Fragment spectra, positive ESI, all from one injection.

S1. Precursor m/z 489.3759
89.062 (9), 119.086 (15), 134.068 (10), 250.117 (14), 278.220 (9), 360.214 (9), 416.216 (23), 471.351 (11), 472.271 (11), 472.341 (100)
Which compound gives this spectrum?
Unknown. RT 1.2 min.

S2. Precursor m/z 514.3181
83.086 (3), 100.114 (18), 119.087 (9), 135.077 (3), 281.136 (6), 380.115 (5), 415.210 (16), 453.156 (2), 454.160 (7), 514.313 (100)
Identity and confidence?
Not annotated. RT 0.6 min.

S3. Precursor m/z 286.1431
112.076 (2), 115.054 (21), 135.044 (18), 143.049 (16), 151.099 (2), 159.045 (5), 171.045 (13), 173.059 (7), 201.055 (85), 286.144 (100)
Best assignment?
[M+H]+, C17H19NO3, O=C(C=CC=Cc1ccc2c(c1)OCO2)N1CCCCC1, Piperine [level 2]. Class: Alkaloids and derivatives. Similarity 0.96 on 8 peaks. RT 0.6 min.
Peak assignments: 286.144 = C17H20NO3+ (precursor); 201.055 = C12H9O3+ (*C(=O)C=CC=Cc1ccc2c(c1)OCO2); 171.045 = C11H7O2+ (C6H13NO lost); 159.045 = C10H7O2+ (C7H13NO lost); 143.049 = C10H7O+ (C7H13NO2 lost); 135.044 = C8H7O2+ (C9H13NO lost); 115.054 = C9H7+ (C8H13NO3 lost)

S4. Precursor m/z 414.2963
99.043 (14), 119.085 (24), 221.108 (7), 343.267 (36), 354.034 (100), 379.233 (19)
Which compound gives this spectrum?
No confident match or formula. RT 0.6 min.

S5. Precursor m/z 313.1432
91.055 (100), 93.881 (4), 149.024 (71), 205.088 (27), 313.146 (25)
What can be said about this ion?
Benzyl butyl phthalate, CCCCOC(=O)c1ccccc1C(=O)OCc1ccccc1 or a close isomer (C19H20O4, [M+H]+). Likely class: Benzene and substituted derivatives. RT 1.1 min.
Peak assignments: 313.146 = C19H21O4+ (precursor); 149.024 = C8H5O3+ (C11H16O lost); 91.055 = C7H7+
Chance of each structure for C19H20O4 [M+H]+: Benzyl butyl phthalate, CCCCOC(=O)c1ccccc1C(=O)OCc1ccccc1 (0.42); something else (0.58)

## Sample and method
Organism: Homo sapiens
Material: plasma
Clinical group: metabolic syndrome
Time: visit 1
Project: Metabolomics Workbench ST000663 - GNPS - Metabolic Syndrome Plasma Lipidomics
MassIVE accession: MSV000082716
